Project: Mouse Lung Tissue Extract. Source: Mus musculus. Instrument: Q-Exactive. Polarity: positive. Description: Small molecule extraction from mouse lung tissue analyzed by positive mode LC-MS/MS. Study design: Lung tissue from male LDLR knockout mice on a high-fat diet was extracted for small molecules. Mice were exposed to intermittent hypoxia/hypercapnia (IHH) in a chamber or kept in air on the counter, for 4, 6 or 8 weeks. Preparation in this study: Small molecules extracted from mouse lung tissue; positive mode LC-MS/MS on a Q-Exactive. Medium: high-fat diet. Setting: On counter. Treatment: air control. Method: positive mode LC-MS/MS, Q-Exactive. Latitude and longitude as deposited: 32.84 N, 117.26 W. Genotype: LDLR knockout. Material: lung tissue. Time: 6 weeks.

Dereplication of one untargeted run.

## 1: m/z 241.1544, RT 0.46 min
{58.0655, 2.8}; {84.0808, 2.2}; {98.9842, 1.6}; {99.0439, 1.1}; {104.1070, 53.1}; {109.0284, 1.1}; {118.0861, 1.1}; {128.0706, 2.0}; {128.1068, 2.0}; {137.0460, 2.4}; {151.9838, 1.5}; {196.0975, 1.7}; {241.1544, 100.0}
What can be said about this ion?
Composition C12H21N2O3+; not identified further.
Annotated peaks: m/z 58.0655 C3H8N+; m/z 84.0808 C5H10N+; m/z 104.1070 C5H14NO+; m/z 241.1544 precursor

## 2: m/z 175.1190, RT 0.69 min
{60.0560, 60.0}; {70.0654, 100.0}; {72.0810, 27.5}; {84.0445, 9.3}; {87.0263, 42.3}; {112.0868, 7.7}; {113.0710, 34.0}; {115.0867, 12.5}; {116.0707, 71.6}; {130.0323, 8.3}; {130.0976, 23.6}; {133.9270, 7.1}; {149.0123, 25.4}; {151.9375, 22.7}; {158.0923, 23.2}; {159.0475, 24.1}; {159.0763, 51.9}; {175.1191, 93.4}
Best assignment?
Composition C6H15N4O2+; not identified further. Possibly formed in the source.
Annotated peaks: m/z 70.0654 C4H8N+; m/z 72.0810 C4H10N+; m/z 84.0445 C4H6NO+ loss of C2H9N3O; m/z 112.0868 C5H10N3+ loss of CH5NO2; m/z 113.0710 C5H9N2O+ loss of CH6N2O; m/z 115.0867 C5H11N2O+ loss of CH4N2O; m/z 116.0707 C5H10NO2+ loss of CH5N3; m/z 130.0976 C5H12N3O+ loss of CH3NO; m/z 158.0923 C6H12N3O2+ loss of NH3; m/z 175.1191 precursor

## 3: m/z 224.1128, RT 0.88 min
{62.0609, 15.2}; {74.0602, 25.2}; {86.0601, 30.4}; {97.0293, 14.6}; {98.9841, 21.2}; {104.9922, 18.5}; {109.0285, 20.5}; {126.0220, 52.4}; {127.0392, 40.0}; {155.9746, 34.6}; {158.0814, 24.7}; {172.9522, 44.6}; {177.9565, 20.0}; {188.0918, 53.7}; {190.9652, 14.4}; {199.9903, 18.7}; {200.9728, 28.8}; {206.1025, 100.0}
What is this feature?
Composition C8H18NO6+; not identified further.
Annotated peaks: m/z 62.0609 C2H8NO+; m/z 74.0602 C3H8NO+; m/z 86.0601 C4H8NO+; m/z 97.0293 C5H5O2+; m/z 109.0285 C6H5O2+; m/z 127.0392 C6H7O3+ loss of C2H11NO3; m/z 158.0814 C7H12NO3+ loss of CH6O3; m/z 188.0918 C8H14NO4+ loss of 2 H2O; m/z 206.1025 C8H16NO5+ loss of H2O

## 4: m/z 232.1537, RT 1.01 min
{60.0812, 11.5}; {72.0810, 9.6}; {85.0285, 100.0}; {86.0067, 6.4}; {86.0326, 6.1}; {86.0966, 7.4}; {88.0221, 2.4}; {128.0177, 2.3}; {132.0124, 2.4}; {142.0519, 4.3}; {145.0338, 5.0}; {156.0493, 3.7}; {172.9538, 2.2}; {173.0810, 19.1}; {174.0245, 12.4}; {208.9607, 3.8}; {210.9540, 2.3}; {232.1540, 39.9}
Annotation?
CAR 4:0, C11H21NO4, [M+H]+; acylcarnitine by its class-specific fragments.
Annotated peaks: m/z 60.0812 C3H10N+; m/z 72.0810 C4H10N+; m/z 85.0285 C4H5O2+; m/z 86.0966 C5H12N+; m/z 173.0810 C8H13O4+ loss of C3H9N; m/z 232.1540 precursor

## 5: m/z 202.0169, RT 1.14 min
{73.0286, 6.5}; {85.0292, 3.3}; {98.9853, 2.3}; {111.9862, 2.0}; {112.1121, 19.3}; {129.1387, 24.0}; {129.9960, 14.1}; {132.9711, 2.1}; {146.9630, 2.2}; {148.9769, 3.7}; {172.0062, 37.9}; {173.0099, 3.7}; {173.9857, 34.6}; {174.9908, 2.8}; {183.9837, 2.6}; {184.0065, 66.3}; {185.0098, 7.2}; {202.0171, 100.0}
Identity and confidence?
Ion formula probably C7H8NO4S+.
Annotated peaks: m/z 73.0286 C3H5O2+; m/z 85.0292 C4H5O2+; m/z 129.9960 C4H4NO2S+ loss of C3H4O2; m/z 172.0062 C6H6NO3S+ loss of CH2O; m/z 173.9857 C5H4NO4S+ loss of C2H4; m/z 184.0065 C7H6NO3S+ loss of H2O; m/z 202.0171 precursor

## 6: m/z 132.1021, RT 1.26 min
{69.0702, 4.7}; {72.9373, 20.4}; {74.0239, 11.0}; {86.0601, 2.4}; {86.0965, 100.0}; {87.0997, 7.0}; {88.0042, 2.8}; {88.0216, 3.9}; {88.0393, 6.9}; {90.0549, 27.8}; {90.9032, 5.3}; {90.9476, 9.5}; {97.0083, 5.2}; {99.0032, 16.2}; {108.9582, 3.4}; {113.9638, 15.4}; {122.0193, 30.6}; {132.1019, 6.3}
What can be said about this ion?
Ion C6H14NO2+, likely [M+H]+ of C6H13NO2; structure open. Likely class: Carboxylic acids and derivatives.
Annotated peaks: m/z 69.0702 C5H9+ loss of CH5NO2; m/z 74.0239 C2H4NO2+ loss of C4H10; m/z 86.0965 C5H12N+ loss of CH2O2; m/z 88.0393 C3H6NO2+ loss of C3H8; m/z 90.0549 C3H8NO2+ loss of C3H6; m/z 132.1019 precursor
Chance of each structure for C6H13NO2 [M+H]+: Leucine, CC(C)CC(N)C(=O)O, p=0.29; Isoleucine, CCC(C)C(N)C(=O)O, p=0.13; Norleucine, CCCCC(N)C(=O)O, p=0.03; none of these, p=0.55

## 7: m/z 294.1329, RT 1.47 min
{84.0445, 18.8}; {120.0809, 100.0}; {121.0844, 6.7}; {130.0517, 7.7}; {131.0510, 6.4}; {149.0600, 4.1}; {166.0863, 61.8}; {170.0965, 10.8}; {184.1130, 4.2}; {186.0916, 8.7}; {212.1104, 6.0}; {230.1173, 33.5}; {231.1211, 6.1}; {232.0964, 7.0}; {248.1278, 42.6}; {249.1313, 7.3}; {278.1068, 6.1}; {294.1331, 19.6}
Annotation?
Ion C15H20NO5+, likely [M+H]+ of C15H19NO5; structure open.
Annotated peaks: m/z 84.0445 C4H6NO+; m/z 120.0809 C8H10N+; m/z 149.0600 C9H9O2+; m/z 166.0863 C9H12NO2+; m/z 170.0965 C12H12N+; m/z 184.1130 C13H14N+; m/z 186.0916 C12H12NO+; m/z 230.1173 C14H16NO2+ loss of CH2O2 + H2O; m/z 232.0964 C13H14NO3+ loss of C2H6O2; m/z 248.1278 C14H18NO3+ loss of CH2O2; m/z 294.1331 precursor
Chance of each structure for C15H19NO5 [M+H]+: 6-[(1-carboxy-2-phenylethyl)amino]-6-oxohexanoic acid, O=C(O)CCCCC(=O)NC(Cc1ccccc1)C(=O)O (in silico), p=0.22; none of these, p=0.78

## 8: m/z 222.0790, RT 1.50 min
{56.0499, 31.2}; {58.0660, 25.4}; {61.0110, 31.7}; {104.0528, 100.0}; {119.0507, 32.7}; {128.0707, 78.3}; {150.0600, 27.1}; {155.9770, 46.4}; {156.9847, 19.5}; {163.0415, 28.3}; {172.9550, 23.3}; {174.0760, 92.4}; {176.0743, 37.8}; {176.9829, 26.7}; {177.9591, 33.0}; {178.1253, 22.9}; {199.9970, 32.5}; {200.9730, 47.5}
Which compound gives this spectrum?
Ion C8H16NO4S+, likely [M+H]+ of C8H15NO4S; structure open.
Annotated peaks: m/z 56.0499 C3H6N+; m/z 58.0660 C3H8N+; m/z 61.0110 C2H5S+; m/z 104.0528 C4H10NS+; m/z 128.0707 C6H10NO2+ loss of C2H6O2S; m/z 163.0415 C6H11O3S+ loss of C2H5NO; m/z 174.0760 C7H12NO4+ loss of CH4S; m/z 176.0743 C7H14NO2S+ loss of CH2O2
Chance of each structure for C8H15NO4S [M+H]+: N-lactoyl-Methionine, CSCCC(NC(=O)C(C)O)C(=O)O, p=0.43; none of these, p=0.57

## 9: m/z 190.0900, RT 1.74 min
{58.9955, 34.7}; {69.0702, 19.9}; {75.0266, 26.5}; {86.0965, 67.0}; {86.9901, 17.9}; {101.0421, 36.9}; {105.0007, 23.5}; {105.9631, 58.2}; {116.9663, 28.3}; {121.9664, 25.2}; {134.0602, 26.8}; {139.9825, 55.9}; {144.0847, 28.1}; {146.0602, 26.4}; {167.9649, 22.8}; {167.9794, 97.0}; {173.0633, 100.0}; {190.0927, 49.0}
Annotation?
Ion C8H16NO2S+, likely [M+H]+ of C8H15NO2S; structure open. Likely class: Carboxylic acids and derivatives.
Annotated peaks: m/z 58.9955 C2H3S+; m/z 69.0702 C5H9+; m/z 75.0266 C3H7S+; m/z 86.0965 C5H12N+; m/z 86.9901 C3H3OS+; m/z 101.0421 C5H9S+ loss of C3H7NO2; m/z 105.0007 C3H5O2S+ loss of C5H11N; m/z 144.0847 C7H14NS+ loss of CH2O2; m/z 173.0633 C8H13O2S+ loss of NH3
Chance of each structure for C8H15NO2S [M+H]+: 2-(2-methylpropyl)-1,3-thiazolidine-4-carboxylic acid, CC(C)CC1NC(C(=O)O)CS1, p=0.15; 2-butyl-1,3-thiazolidine-4-carboxylic acid, CCCCC1NC(C(=O)O)CS1, p=0.09; none of these, p=0.76

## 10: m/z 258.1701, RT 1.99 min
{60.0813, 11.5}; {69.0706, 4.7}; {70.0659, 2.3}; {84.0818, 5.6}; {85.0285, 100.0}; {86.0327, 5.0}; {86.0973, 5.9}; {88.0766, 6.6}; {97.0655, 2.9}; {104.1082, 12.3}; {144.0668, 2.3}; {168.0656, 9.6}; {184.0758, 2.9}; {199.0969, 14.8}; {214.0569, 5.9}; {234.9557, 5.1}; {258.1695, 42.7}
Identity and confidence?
acylcarnitine; CAR 6:1; C13H23NO4; [M+H]+.
Annotated peaks: m/z 60.0813 C3H10N+; m/z 69.0706 C5H9+; m/z 84.0818 C5H10N+; m/z 85.0285 C4H5O2+; m/z 86.0973 C5H12N+; m/z 88.0766 C4H10NO+; m/z 199.0969 C10H15O4+ loss of C3H9N; m/z 258.1695 precursor

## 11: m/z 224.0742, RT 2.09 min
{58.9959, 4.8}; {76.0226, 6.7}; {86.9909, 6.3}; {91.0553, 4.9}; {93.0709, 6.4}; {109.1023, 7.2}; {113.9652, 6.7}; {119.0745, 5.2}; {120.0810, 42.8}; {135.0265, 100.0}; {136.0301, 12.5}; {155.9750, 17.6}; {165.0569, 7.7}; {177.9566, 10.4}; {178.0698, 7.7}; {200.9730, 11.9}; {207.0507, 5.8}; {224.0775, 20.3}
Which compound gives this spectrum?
Ion C11H14NO2S+, likely [M+H]+ of C11H13NO2S; structure open. Likely class: Carboxylic acids and derivatives.
Annotated peaks: m/z 58.9959 C2H3S+; m/z 76.0226 C2H6NS+; m/z 86.9909 C3H3OS+; m/z 91.0553 C7H7+; m/z 93.0709 C7H9+; m/z 109.1023 C8H13+; m/z 113.9652 C3NO2S+; m/z 120.0810 C8H10N+; m/z 135.0265 C8H7S+ loss of C3H7NO2
Chance of each structure for C11H13NO2S [M+H]+: 2-(4-methylphenyl)-1,3-thiazolidine-4-carboxylic acid, Cc1ccc(C2NC(C(=O)O)CS2)cc1, p=0.40; 2-benzyl-1,3-thiazolidine-4-carboxylic acid, O=C(O)C1CSC(Cc2ccccc2)N1, p=0.10; 2-(2-methylphenyl)-1,3-thiazolidine-4-carboxylic acid, Cc1ccccc1C1NC(C(=O)O)CS1, p=0.08; none of these, p=0.42

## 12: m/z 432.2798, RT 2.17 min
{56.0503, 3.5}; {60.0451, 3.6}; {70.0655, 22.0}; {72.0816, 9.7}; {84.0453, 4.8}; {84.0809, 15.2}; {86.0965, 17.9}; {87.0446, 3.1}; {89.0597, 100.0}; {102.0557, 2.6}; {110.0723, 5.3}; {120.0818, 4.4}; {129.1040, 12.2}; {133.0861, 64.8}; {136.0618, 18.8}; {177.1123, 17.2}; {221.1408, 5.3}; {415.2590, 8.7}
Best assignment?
Composition C18H42NO10+; not identified further. Likely class: Organooxygen compounds.
Annotated peaks: m/z 89.0597 C4H9O2+; m/z 133.0861 C6H13O3+; m/z 177.1123 C8H17O4+

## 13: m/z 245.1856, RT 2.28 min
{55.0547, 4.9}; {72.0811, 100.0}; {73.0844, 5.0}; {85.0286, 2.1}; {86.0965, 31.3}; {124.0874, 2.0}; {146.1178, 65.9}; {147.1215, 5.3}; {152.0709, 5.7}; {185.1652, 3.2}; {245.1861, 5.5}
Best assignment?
Ion C12H25N2O3+, likely [M+H]+ of C12H24N2O3; structure open.
Annotated peaks: m/z 55.0547 C4H7+; m/z 72.0811 C4H10N+; m/z 86.0965 C5H12N+; m/z 146.1178 C7H16NO2+ loss of C5H9NO; m/z 245.1861 precursor

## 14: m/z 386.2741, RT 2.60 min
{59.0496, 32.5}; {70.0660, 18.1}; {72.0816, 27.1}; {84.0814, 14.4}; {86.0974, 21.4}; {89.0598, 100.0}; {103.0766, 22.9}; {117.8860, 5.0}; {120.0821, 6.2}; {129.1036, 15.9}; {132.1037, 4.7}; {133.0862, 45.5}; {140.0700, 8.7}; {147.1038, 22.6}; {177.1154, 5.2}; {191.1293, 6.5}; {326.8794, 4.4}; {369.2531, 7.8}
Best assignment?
Composition C17H40NO8+; not identified further. Likely class: Organooxygen compounds.
Annotated peaks: m/z 59.0496 C3H7O+; m/z 89.0598 C4H9O2+; m/z 133.0862 C6H13O3+

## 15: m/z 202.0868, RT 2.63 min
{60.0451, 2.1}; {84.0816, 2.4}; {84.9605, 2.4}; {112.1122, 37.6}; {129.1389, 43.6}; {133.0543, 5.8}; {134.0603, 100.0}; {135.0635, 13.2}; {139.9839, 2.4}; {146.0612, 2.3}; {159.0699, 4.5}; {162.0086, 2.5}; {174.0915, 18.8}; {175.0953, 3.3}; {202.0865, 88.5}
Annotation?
Composition C12H12NO2+; not identified further.
Annotated peaks: m/z 134.0603 C8H8NO+ loss of C4H4O; m/z 174.0915 C11H12NO+ loss of CO; m/z 202.0865 precursor
Chance of each structure for C12H11NO2 [M+H]+: 1H-indol-5-yl cyclopropanecarboxylate, O=C(Oc1ccc2[nH]ccc2c1)C1CC1, p=0.08; 1H-indol-3-yl but-2-enoate, CC=CC(=O)Oc1c[nH]c2ccccc12, p=0.04; none of these, p=0.88

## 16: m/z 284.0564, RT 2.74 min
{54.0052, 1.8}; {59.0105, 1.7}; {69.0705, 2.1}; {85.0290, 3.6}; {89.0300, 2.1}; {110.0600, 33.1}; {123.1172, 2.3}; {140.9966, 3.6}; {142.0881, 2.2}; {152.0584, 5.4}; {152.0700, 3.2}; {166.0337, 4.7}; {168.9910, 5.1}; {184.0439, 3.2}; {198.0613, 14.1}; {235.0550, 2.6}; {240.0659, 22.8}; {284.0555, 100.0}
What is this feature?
Composition C10H15NNaO5S+; not identified further. This ion alone may not settle the call.
Annotated peaks: m/z 69.0705 C5H9+; m/z 85.0290 C4H5O2+; m/z 110.0600 C6H8NO+; m/z 123.1172 C9H15+; m/z 152.0700 C8H10NO2+; m/z 184.0439 C8H10NO2S+; m/z 240.0659 C9H15NNaO3S+ loss of CO2; m/z 284.0555 precursor

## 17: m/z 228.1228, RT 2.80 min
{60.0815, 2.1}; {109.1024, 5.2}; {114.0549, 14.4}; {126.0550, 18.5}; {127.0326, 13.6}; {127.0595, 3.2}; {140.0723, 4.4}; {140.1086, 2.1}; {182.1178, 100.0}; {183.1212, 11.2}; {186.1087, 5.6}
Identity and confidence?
Ion C11H18NO4+, likely [M+H]+ of C11H17NO4; structure open.
Annotated peaks: m/z 114.0549 C5H8NO2+; m/z 126.0550 C6H8NO2+; m/z 182.1178 C10H16NO2+ loss of CH2O2
Chance of each structure for C11H17NO4 [M+H]+: 2-(2,6-dioxopiperidin-1-yl)-4-methylpentanoic acid, CC(C)CC(C(=O)O)N1C(=O)CCCC1=O, p=0.14; 2-(2,6-dioxopiperidin-1-yl)-3-methylpentanoic acid, CCC(C)C(C(=O)O)N1C(=O)CCCC1=O, p=0.14; 2-(2,6-dioxopiperidin-1-yl)hexanoic acid, CCCCC(C(=O)O)N1C(=O)CCCC1=O, p=0.08; none of these, p=0.64

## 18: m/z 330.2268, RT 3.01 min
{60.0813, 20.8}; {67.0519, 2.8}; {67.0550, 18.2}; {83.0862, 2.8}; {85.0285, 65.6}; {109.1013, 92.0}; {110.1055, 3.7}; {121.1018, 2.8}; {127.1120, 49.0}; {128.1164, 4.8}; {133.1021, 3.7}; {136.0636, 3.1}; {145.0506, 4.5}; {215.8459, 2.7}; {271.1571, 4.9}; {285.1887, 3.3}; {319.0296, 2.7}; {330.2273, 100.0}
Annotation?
Fragments are those of a acylcarnitine. Mass fits CAR 10:1;O, C17H31NO5, as [M+H]+. Only the carbons, unsaturation and extra oxygens of the chain are known.
Annotated peaks: m/z 60.0813 C3H10N+; m/z 67.0550 C5H7+; m/z 85.0285 C4H5O2+; m/z 109.1013 C8H13+; m/z 127.1120 C8H15O+; m/z 145.0506 C6H9O4+; m/z 330.2273 precursor

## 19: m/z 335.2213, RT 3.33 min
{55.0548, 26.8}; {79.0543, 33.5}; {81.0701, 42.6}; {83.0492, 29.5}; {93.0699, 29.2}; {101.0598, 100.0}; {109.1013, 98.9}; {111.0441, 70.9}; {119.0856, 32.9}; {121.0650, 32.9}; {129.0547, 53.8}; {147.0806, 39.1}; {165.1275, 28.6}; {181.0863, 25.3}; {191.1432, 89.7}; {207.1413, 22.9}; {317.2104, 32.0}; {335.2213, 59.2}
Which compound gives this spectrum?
Level 3: related to FA 20:4;O, with +O -H2 (+13.9793 Da). 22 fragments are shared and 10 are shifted. So [M+H]+ of C20H30O4. The scaffold is a hypothesis.
Annotated peaks: m/z 55.0548 C4H7+; m/z 79.0543 C6H7+; m/z 81.0701 C6H9+; m/z 83.0492 C5H7O+; m/z 93.0699 C7H9+; m/z 101.0598 C5H9O2+; m/z 109.1013 C8H13+; m/z 111.0441 C6H7O2+; m/z 119.0856 C9H11+; m/z 121.0650 C8H9O+; m/z 129.0547 C6H9O3+; m/z 147.0806 C10H11O+; m/z 191.1432 C13H19O+; m/z 317.2104 C20H29O3+ loss of H2O; m/z 335.2213 precursor

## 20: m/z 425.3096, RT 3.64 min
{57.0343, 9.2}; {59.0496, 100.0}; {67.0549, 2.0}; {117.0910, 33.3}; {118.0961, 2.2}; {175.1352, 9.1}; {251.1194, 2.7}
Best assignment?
PPG (7), C21H44O8, [M+H]+, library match (level 2). SMILES CC(O)COC(C)COC(C)COC(C)COC(C)COC(C)COC(C)CO.
Annotated peaks: m/z 57.0343 C3H5O+; m/z 59.0496 C3H7O+; m/z 117.0910 C6H13O2+

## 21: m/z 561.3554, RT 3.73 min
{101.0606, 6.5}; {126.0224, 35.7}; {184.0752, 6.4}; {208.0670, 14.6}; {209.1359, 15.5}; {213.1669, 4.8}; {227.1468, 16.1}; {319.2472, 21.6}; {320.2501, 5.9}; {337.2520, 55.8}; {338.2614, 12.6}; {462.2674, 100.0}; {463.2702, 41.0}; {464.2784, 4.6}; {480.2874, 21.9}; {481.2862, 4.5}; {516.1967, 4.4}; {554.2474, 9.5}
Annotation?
Ion C28H53N2O7S+, likely [M+NH4]+ of C28H49NO7S; structure open. Likely class: Steroids and steroid derivatives.
Annotated peaks: m/z 101.0606 C5H9O2+; m/z 126.0224 C2H8NO3S+; m/z 184.0752 C12H10NO+; m/z 208.0670 C10H12N2OS+•; m/z 209.1359 C13H21S+; m/z 213.1669 C13H25S+; m/z 227.1468 C13H23OS+; m/z 337.2520 C16H37N2O3S+; m/z 462.2674 C26H40NO4S+ loss of C2H13NO3

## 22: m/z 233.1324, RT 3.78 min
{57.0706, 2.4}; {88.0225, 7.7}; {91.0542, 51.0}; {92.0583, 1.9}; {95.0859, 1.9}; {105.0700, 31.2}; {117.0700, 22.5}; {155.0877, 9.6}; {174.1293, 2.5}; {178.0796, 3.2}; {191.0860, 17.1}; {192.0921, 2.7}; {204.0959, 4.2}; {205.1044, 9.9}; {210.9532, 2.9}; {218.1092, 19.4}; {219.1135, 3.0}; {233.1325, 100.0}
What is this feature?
Composition C18H17+; not identified further.
Annotated peaks: m/z 57.0706 C4H9+; m/z 91.0542 C7H7+; m/z 105.0700 C8H9+; m/z 117.0700 C9H9+; m/z 191.0860 C15H11+ loss of C3H6; m/z 218.1092 C17H14+•; m/z 233.1325 precursor
Chance of each structure: C=CC=C1c2ccccc2CCc2ccccc21 as [M+H]+, p=0.11; OCCC=C1c2ccccc2CCc2ccccc21 as [M+H-H2O]+, p=0.03; none of these, p=0.86

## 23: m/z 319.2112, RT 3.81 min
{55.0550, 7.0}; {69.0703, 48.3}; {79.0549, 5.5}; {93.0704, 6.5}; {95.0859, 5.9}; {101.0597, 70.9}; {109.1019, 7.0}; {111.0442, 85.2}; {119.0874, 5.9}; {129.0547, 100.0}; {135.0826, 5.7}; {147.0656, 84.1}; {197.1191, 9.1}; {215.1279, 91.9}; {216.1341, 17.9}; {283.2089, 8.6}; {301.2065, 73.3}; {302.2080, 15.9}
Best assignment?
Ion C16H31O6+, likely [M+H]+ of C16H30O6; structure open.
Annotated peaks: m/z 55.0550 C4H7+; m/z 69.0703 C5H9+; m/z 79.0549 C6H7+; m/z 93.0704 C7H9+; m/z 95.0859 C7H11+; m/z 101.0597 C5H9O2+; m/z 109.1019 C8H13+; m/z 111.0442 C6H7O2+; m/z 129.0547 C6H9O3+; m/z 147.0656 C6H11O4+; m/z 215.1279 C11H19O4+
Chance of each structure for C16H30O6 [M+H]+: bis(3-hydroxy-2,2-dimethylpropyl) hexanedioate, CC(C)(CO)COC(=O)CCCCC(=O)OCC(C)(C)CO, p=0.21; bis(5-hydroxypentyl) hexanedioate, O=C(CCCCC(=O)OCCCCCO)OCCCCCO, p=0.05; none of these, p=0.74

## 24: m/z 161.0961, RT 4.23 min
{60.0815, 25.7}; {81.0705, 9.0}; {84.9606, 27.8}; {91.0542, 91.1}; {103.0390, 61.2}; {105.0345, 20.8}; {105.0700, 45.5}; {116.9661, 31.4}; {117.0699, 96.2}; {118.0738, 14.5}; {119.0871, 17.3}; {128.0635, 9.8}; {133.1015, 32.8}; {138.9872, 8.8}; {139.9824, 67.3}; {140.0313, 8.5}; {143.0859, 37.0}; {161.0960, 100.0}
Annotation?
Composition C11H13O+; not identified further.
Annotated peaks: m/z 81.0705 C6H9+ loss of C5H4O; m/z 91.0542 C7H7+ loss of C4H6O; m/z 105.0345 C7H5O+ loss of C4H8; m/z 105.0700 C8H9+ loss of C3H4O; m/z 117.0699 C9H9+ loss of C2H4O; m/z 133.1015 C10H13+ loss of CO; m/z 143.0859 C11H11+ loss of H2O; m/z 161.0960 precursor

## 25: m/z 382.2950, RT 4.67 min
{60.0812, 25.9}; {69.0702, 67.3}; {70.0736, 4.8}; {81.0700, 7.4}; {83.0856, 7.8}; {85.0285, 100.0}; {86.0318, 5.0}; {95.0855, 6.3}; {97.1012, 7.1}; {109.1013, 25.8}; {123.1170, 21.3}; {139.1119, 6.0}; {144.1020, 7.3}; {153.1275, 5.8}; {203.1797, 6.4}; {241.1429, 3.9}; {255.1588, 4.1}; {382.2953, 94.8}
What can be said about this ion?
Level 3: CAR 15:2 | C22H39NO4 | [M+H]+. Double-bond position and branching are not determined.
Annotated peaks: m/z 60.0812 C3H10N+; m/z 69.0702 C5H9+; m/z 81.0700 C6H9+; m/z 83.0856 C6H11+; m/z 85.0285 C4H5O2+; m/z 95.0855 C7H11+; m/z 97.1012 C7H13+; m/z 109.1013 C8H13+; m/z 123.1170 C9H15+; m/z 139.1119 C9H15O+; m/z 144.1020 C7H14NO2+; m/z 153.1275 C10H17O+; m/z 203.1797 C15H23+; m/z 255.1588 C14H23O4+; m/z 382.2953 precursor

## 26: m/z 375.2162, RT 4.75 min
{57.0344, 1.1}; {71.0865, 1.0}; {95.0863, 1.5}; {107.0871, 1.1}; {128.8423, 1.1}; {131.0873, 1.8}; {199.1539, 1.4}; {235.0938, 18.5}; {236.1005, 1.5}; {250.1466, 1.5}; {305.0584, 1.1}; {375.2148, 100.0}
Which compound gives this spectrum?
Ion C20H32NaO5+, likely [M+Na]+ of C20H32O5; structure open.
Annotated peaks: m/z 57.0344 C3H5O+; m/z 71.0865 C5H11+; m/z 95.0863 C7H11+; m/z 235.0938 C11H16NaO4+; m/z 375.2148 precursor

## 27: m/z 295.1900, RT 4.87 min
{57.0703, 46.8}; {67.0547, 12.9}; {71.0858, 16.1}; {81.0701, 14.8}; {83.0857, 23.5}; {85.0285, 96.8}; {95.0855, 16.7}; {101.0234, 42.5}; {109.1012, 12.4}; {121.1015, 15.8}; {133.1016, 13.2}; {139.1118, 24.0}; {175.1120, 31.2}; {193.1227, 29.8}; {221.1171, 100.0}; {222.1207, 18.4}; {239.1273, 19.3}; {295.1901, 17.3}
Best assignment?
Composition C17H27O4+; not identified further.
Annotated peaks: m/z 57.0703 C4H9+; m/z 67.0547 C5H7+; m/z 71.0858 C5H11+; m/z 81.0701 C6H9+; m/z 83.0857 C6H11+; m/z 85.0285 C4H5O2+; m/z 95.0855 C7H11+; m/z 101.0234 C4H5O3+; m/z 109.1012 C8H13+; m/z 121.1015 C9H13+; m/z 133.1016 C10H13+; m/z 139.1118 C9H15O+; m/z 175.1120 C12H15O+; m/z 193.1227 C12H17O2+; m/z 221.1171 C13H17O3+ loss of C4H10O; m/z 239.1273 C13H19O4+ loss of C4H8; m/z 295.1901 precursor

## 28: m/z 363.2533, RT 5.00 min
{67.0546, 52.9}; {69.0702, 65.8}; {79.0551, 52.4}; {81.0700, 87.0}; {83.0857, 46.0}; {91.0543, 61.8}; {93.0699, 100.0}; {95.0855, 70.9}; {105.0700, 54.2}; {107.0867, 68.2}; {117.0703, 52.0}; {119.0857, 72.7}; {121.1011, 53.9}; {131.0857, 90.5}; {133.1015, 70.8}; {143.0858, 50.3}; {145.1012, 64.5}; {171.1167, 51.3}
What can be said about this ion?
Ion C22H35O4+, likely [M+H]+ of C22H34O4; structure open.
Annotated peaks: m/z 67.0546 C5H7+; m/z 69.0702 C5H9+; m/z 79.0551 C6H7+; m/z 81.0700 C6H9+; m/z 83.0857 C6H11+; m/z 91.0543 C7H7+; m/z 93.0699 C7H9+; m/z 95.0855 C7H11+; m/z 105.0700 C8H9+; m/z 117.0703 C9H9+; m/z 119.0857 C9H11+; m/z 121.1011 C9H13+; m/z 131.0857 C10H11+; m/z 133.1015 C10H13+; m/z 143.0858 C11H11+; m/z 145.1012 C11H13+; m/z 171.1167 C13H15+

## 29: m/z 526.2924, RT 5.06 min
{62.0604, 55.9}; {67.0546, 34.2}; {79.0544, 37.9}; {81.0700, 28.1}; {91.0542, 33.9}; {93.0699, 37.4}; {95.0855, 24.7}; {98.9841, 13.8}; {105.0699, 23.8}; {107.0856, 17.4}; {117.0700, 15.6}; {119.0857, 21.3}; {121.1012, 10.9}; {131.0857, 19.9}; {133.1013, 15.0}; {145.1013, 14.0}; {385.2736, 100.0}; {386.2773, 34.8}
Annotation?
Composition C27H45NO7P+; not identified further. Likely class: Glycerophospholipids.
Annotated peaks: m/z 62.0604 C2H8NO+; m/z 67.0546 C5H7+; m/z 79.0544 C6H7+; m/z 81.0700 C6H9+; m/z 91.0542 C7H7+; m/z 93.0699 C7H9+; m/z 95.0855 C7H11+; m/z 98.9841 H4O4P+; m/z 105.0699 C8H9+; m/z 107.0856 C8H11+; m/z 117.0700 C9H9+; m/z 119.0857 C9H11+; m/z 121.1012 C9H13+; m/z 131.0857 C10H11+; m/z 133.1013 C10H13+; m/z 145.1013 C11H13+; m/z 385.2736 C25H37O3+
